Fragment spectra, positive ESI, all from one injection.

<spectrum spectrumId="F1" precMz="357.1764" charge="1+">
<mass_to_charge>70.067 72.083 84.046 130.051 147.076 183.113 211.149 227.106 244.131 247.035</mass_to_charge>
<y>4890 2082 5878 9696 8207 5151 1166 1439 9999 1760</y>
<ann>"" "" "" "C5H8NO3+" "C5H11N2O3+" "C9H15N2O2+" "" "C13H13N3O+•" "" ""</ann>
</spectrum>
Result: Likely formula C15H24N4O6 ([M+H]+, ion C15H25N4O6+). Retention 1.9 min.

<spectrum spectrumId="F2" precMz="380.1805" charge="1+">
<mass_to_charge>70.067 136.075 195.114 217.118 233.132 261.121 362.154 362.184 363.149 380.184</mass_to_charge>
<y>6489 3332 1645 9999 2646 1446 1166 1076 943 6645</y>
<ann>"" "C8H10NO+" "C10H15N2O2+" "C9H17N2O4+" "" "" "" "" "" "C18H26N3O6+ (precursor)"</ann>
</spectrum>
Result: Likely formula C18H25N3O6 ([M+H]+, ion C18H26N3O6+). Retention 1.9 min.
Structure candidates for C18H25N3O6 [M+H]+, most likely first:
Tyr-Pro-Thr, CC(O)C(NC(=O)C1CCCN1C(=O)C(N)Cc1ccc(O)cc1)C(=O)O (0.20)
NC(Cc1ccc(O)cc1)C(=O)N1CCCC1C(=O)NC(CCO)C(=O)O (in silico) (0.05)
other (0.75)

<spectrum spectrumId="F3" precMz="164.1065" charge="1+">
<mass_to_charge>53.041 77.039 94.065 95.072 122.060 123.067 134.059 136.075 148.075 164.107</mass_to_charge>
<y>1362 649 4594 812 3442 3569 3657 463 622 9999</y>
<ann>"" "C6H5+" "C6H8N+" "" "C7H8NO+" "C7H9NO+•" "" "C8H10NO+" "" "C10H14NO+ (precursor)"</ann>
</spectrum>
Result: Ion formula C10H14NO+; adduct and structure open. Retention 1.9 min.

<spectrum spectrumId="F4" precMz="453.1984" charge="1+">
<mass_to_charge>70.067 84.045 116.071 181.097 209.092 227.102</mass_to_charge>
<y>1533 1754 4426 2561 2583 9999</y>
<ann>"" "C4H6NO+" "C5H10NO2+" "C9H13N2O2+" "C10H13N2O3+" "C10H15N2O4+"</ann>
</spectrum>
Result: Ion formula C20H29N4O8+; adduct and structure open. Retention 2.0 min.

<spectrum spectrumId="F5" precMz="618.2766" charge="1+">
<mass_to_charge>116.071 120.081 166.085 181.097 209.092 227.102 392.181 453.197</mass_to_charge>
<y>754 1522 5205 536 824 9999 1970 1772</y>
<ann>"C5H10NO2+" "C8H10N+" "" "C9H13N2O2+" "C10H13N2O3+" "" "C19H26N3O6+" "C20H29N4O8+"</ann>
</spectrum>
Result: Likely formula C29H39N5O10 ([M+H]+, ion C29H40N5O10+). Retention 2.0 min.
Structure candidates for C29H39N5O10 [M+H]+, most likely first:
NC(CCC(=O)O)C(=O)N1CCCC1C(=O)N1CCCC1C(=O)NC(CCC(=O)O)C(=O)NC(Cc1ccccc1)C(=O)O (in silico) (0.17)
other (0.83)

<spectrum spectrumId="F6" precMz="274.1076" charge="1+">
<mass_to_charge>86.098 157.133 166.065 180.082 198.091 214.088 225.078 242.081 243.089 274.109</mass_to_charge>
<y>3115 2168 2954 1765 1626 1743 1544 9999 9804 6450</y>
<ann>"" "" "C12H8N+" "C13H10N+" "C13H12NO+" "C13H12NO2+" "C14H11NO2+•" "C14H12NO3+" "C14H13NO3+•" "C15H16NO4+ (precursor)"</ann>
</spectrum>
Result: Ion formula C15H16NO4+; adduct and structure open. Retention 2.0 min.

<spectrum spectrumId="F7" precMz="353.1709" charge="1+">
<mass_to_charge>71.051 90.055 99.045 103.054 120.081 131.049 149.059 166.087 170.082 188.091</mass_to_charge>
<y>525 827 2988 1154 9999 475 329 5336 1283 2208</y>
<ann>"" "C3H8NO2+" "C5H7O2+" "C8H7+" "C8H10N+" "C9H7O+" "" "C9H12NO2+" "C8H12NO3+" "C8H14NO4+"</ann>
</spectrum>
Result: Likely formula C17H24N2O6 ([M+H]+, ion C17H25N2O6+). Class: Carboxylic acids and derivatives. Retention 2.0 min.

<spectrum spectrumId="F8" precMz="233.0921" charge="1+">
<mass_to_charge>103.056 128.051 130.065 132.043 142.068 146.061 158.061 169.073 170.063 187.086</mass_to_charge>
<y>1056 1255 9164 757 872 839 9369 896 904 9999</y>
<ann>"" "C9H6N+" "C9H8N+" "" "" "C9H8NO+" "C10H8NO+" "" "" "C11H11N2O+"</ann>
</spectrum>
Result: Likely formula C12H12N2O3 ([M+H]+, ion C12H13N2O3+). Retention 2.0 min.
Structure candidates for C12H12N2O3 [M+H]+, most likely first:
2-oxospiro[1H-indole-3,4'-pyrrolidine]-2'-carboxylic acid, O=C(O)C1CC2(CN1)C(=O)Nc1ccccc12 (0.46)
O=C(O)C1CCC2Nc3ccccc3C(=O)N21 (0.23)
other (0.31)

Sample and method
Source given for the study: vinegar
Mass spectrometer: Agilent 5977B,  TripleTOF5600
This injection: material: commercial vinegar
Data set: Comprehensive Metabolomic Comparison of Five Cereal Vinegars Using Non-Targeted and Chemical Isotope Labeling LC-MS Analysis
